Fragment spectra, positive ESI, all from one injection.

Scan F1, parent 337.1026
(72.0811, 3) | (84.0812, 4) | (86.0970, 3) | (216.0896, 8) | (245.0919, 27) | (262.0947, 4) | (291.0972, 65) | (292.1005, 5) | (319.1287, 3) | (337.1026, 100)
Best ion formula, uncertain: C15H17N2O7+. Confidence 0.66. Observed at 31 s.
Annotated peaks: 72.0811 = C4H10N+; 84.0812 = C5H10N+; 86.0970 = C5H12N+; 216.0896 = C12H12N2O2+•; 245.0919 = C13H13N2O3+; 291.0972 = C14H15N2O5+; 337.1026 = precursor

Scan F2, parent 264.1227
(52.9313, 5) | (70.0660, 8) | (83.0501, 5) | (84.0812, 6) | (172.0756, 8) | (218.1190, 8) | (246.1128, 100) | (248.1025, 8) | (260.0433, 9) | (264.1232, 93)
The ion is C14H18NO4+. Confidence 0.96. Observed at 40 s.
Annotated peaks: 70.0660 = C4H8N+; 83.0501 = C5H7O+; 84.0812 = C5H10N+; 172.0756 = C11H10NO+; 246.1128 = C14H16NO3+; 264.1232 = precursor

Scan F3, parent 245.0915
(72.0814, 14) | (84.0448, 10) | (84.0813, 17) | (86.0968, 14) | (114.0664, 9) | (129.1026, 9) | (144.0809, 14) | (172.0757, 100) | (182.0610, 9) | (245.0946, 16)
Ion C13H13N2O3+, likely [M+H]+ of C13H12N2O3; structure open. Confidence 0.94. Observed at 43 s.
Possible structures for C13H12N2O3 [M+H]+ (probability): O=Cn1c2c(c3ccccc31)CC(C(=O)O)NC2, p=0.24; O=C1Cc2[nH]c3ccccc3c2CC(C(=O)O)N1, p=0.06; O=CC1NC(C(=O)O)Cc2c1[nH]c1ccccc21 (in silico), p=0.05; O=C1C=C2C=CC=C3NC=C(CC(C(=O)O)N1)C23, p=0.04; not listed, p=0.61
Annotated peaks: 84.0448 = C4H6NO+; 144.0809 = C10H10N+; 172.0757 = C11H10NO+; 182.0610 = C12H8NO+; 245.0946 = precursor

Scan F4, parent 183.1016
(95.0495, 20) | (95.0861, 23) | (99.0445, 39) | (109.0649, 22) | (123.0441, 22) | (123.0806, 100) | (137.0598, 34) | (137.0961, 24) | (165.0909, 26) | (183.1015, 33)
Ion C10H15O3+, likely [M+H]+ of C10H14O3; structure open. Confidence 0.78. Observed at 44 s.
Possible structures for C10H14O3 [M+H]+ (probability): 5-(3,4-dihydro-2H-pyran-6-yl)-5-methyloxolan-2-one, CC1(C2=CCCCO2)CCC(=O)O1, p=0.14; methyl 2-(2,4-dimethyl-5-oxocyclopenten-1-yl)acetate, COC(=O)CC1=C(C)CC(C)C1=O, p=0.06; not listed, p=0.80
Annotated peaks: 95.0495 = C6H7O+; 95.0861 = C7H11+; 99.0445 = C5H7O2+; 109.0649 = C7H9O+; 123.0441 = C7H7O2+; 123.0806 = C8H11O+; 137.0598 = C8H9O2+; 137.0961 = C9H13O+; 165.0909 = C10H13O2+; 183.1015 = precursor

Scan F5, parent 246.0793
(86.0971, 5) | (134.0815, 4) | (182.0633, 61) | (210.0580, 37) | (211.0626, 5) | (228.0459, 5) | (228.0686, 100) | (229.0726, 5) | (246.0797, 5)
Ion C10H16NO4S+, likely [M+H]+ of C10H15NO4S; structure open. Confidence 0.85. Observed at 50 s.
Possible structures for C10H15NO4S [M+H]+ (probability): O=C(O)CCCCC1SCC2NC(=O)OC21, p=0.17; O=C(O)CCCCC(=O)NC1CCSC1=O (in silico), p=0.05; not listed, p=0.78
Annotated peaks: 86.0971 = C5H12N+; 182.0633 = C9H12NOS+; 210.0580 = C10H12NO2S+; 228.0686 = C10H14NO3S+; 246.0797 = precursor

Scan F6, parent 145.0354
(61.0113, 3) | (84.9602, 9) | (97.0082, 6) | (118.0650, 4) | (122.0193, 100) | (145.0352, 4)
Not annotated. Observed at 72 s.

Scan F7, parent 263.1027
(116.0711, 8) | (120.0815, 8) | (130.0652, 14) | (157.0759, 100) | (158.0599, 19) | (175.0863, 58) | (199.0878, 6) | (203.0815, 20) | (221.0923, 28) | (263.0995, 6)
Ion C13H15N2O4+, likely [M+H]+ of C13H14N2O4; structure open. Likely class: Indoles and derivatives. Confidence 0.99. Observed at 118 s.
Possible structures for C13H14N2O4 [M+H]+ (probability): CC(=O)N1C(C(=O)O)CC2(O)c3ccccc3NC12, p=0.40; 2-acetamido-3-(2-oxo-1,3-dihydroindol-3-yl)propanoic acid, CC(=O)NC(CC1C(=O)Nc2ccccc21)C(=O)O, p=0.16; not listed, p=0.44
Annotated peaks: 116.0711 = C5H10NO2+; 120.0815 = C8H10N+; 130.0652 = C9H8N+; 157.0759 = C10H9N2+; 158.0599 = C10H8NO+; 175.0863 = C10H11N2O+; 203.0815 = C11H11N2O2+; 221.0923 = C11H13N2O3+

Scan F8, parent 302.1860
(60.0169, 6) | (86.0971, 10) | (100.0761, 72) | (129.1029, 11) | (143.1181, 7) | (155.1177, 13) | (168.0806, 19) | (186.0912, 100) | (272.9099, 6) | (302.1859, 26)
Ion C17H24N3O2+, likely [M+H]+ of C17H23N3O2; structure open. Confidence 0.82. Observed at 120 s.
Annotated peaks: 86.0971 = C5H12N+; 100.0761 = C5H10NO+; 129.1029 = C6H13N2O+; 143.1181 = C7H15N2O+; 155.1177 = C8H15N2O+; 168.0806 = C12H10N+; 186.0912 = C12H12NO+; 302.1859 = precursor

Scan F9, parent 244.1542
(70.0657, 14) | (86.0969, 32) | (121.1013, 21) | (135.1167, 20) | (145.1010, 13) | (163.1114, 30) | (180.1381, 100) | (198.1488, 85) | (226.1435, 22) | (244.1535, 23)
The ion is C12H22NO4+. Likely class: Carboxylic acids and derivatives. Confidence 1.00. Observed at 154 s.
Annotated peaks: 70.0657 = C4H8N+; 86.0969 = C5H12N+; 121.1013 = C9H13+; 135.1167 = C10H15+; 145.1010 = C11H13+; 163.1114 = C11H15O+; 180.1381 = C11H18NO+; 198.1488 = C11H20NO2+; 226.1435 = C12H20NO3+; 244.1535 = precursor

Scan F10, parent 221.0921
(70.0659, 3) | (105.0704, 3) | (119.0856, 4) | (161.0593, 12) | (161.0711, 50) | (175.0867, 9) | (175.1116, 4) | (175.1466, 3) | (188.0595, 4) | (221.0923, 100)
Ion C11H13N2O3+, likely [M+H]+ of C11H12N2O3; structure open. Confidence 0.86. Observed at 155 s.
Annotated peaks: 70.0659 = C4H8N+; 105.0704 = C8H9+; 119.0856 = C9H11+; 161.0593 = C10H9O2+; 161.0711 = C9H9N2O+; 175.0867 = C10H11N2O+; 221.0923 = precursor

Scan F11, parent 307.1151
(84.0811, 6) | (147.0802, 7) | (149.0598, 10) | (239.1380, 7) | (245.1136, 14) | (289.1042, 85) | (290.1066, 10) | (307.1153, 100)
The ion is C14H20NaO6+. Confidence 0.98. Observed at 162 s.
Annotated peaks: 147.0802 = C10H11O+; 149.0598 = C9H9O2+; 289.1042 = C14H18NaO5+; 307.1153 = precursor

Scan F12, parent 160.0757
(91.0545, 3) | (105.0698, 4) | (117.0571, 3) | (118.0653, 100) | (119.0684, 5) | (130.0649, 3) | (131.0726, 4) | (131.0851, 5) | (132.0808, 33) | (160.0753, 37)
The ion is C10H10NO+. Likely class: Indoles and derivatives. Possibly formed in the source. Confidence 1.00. Observed at 168 s.
Annotated peaks: 118.0653 = C8H8N+; 132.0808 = C9H10N+; 160.0753 = precursor

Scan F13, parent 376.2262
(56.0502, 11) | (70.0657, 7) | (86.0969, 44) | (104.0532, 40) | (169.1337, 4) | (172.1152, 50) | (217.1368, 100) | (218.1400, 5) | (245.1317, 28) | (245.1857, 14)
Ion C17H34N3O4S+, likely [M+H]+ of C17H33N3O4S; structure open. Likely class: Carboxylic acids and derivatives. Confidence 0.98. Observed at 187 s.
Annotated peaks: 56.0502 = C3H6N+; 70.0657 = C4H8N+; 86.0969 = C5H12N+; 104.0532 = C4H10NS+; 172.1152 = C9H18NS+; 217.1368 = C10H21N2OS+; 245.1317 = C11H21N2O2S+; 245.1857 = C12H25N2O3+

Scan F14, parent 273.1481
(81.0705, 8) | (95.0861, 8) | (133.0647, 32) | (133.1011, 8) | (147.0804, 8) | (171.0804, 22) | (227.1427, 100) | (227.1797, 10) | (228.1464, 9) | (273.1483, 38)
The ion is C17H21O3+. Confidence 1.00. Observed at 189 s.
Annotated peaks: 81.0705 = C6H9+; 95.0861 = C7H11+; 133.0647 = C9H9O+; 133.1011 = C10H13+; 147.0804 = C10H11O+; 171.0804 = C12H11O+; 227.1427 = C16H19O+; 273.1483 = precursor

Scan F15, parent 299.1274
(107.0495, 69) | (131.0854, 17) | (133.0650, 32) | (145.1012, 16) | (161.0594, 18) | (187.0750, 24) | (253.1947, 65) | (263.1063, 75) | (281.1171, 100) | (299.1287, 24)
The ion is C18H19O4+. Confidence 1.00. Observed at 195 s.
Annotated peaks: 107.0495 = C7H7O+; 131.0854 = C10H11+; 133.0650 = C9H9O+; 145.1012 = C11H13+; 161.0594 = C10H9O2+; 187.0750 = C12H11O2+; 263.1063 = C18H15O2+; 281.1171 = C18H17O3+; 299.1287 = precursor

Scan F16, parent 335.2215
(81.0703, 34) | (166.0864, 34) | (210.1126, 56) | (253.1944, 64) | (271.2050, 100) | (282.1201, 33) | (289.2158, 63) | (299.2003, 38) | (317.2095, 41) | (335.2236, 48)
The ion is C20H31O4+. Confidence 1.00. Observed at 195 s.
Annotated peaks: 81.0703 = C6H9+; 253.1944 = C19H25+; 271.2050 = C19H27O+; 289.2158 = C19H29O2+; 299.2003 = C20H27O2+; 335.2236 = precursor

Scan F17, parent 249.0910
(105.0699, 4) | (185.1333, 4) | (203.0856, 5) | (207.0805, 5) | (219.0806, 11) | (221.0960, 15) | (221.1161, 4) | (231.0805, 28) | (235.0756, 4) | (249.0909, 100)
The ion is C17H13O2+. Confidence 1.00. Observed at 199 s.
Annotated peaks: 203.0856 = C16H11+; 207.0805 = C15H11O+; 219.0806 = C16H11O+; 221.0960 = C16H13O+; 231.0805 = C17H11O+; 235.0756 = C16H11O2+; 249.0909 = precursor

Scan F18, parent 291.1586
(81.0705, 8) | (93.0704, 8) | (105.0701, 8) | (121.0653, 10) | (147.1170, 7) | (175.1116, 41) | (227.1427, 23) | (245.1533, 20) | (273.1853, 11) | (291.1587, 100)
Best ion formula, uncertain: C17H23O4+. Confidence 0.72. Observed at 209 s.
Annotated peaks: 81.0705 = C6H9+; 93.0704 = C7H9+; 105.0701 = C8H9+; 121.0653 = C8H9O+; 147.1170 = C11H15+; 175.1116 = C12H15O+; 227.1427 = C16H19O+; 245.1533 = C16H21O2+; 291.1587 = precursor

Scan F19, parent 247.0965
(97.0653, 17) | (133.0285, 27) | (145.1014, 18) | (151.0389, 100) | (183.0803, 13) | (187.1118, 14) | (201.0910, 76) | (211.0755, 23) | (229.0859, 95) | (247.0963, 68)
The ion is C14H15O4+. Confidence 1.00. Observed at 216 s.
Annotated peaks: 97.0653 = C6H9O+; 133.0285 = C8H5O2+; 145.1014 = C11H13+; 151.0389 = C8H7O3+; 183.0803 = C13H11O+; 201.0910 = C13H13O2+; 211.0755 = C14H11O2+; 229.0859 = C14H13O3+; 247.0963 = precursor

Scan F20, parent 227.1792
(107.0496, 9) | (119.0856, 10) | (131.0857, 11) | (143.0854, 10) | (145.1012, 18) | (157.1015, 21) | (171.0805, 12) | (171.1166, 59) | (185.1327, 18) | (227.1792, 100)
The ion is C17H23+. Confidence 1.00. Observed at 220 s.
Annotated peaks: 119.0856 = C9H11+; 131.0857 = C10H11+; 143.0854 = C11H11+; 145.1012 = C11H13+; 157.1015 = C12H13+; 171.1166 = C13H15+; 185.1327 = C14H17+; 227.1792 = precursor

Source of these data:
Organism: Rattus norvegicus
Mass spectrometer: Q Exactive
Study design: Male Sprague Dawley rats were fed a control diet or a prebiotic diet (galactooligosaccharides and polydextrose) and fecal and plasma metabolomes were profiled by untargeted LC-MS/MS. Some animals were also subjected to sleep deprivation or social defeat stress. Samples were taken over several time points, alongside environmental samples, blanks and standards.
Latitude and longitude as deposited: 42.06 N, 87.67 W
Time: time point 2
Strain: Sprague Dawley
Treatment: prebiotic diet (GOS and polydextrose)
Method: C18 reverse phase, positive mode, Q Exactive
Extract: methanol-water methanol-water (1:1)
Material: feces
Project: ONR Primary - Stool and Plasma
Accession: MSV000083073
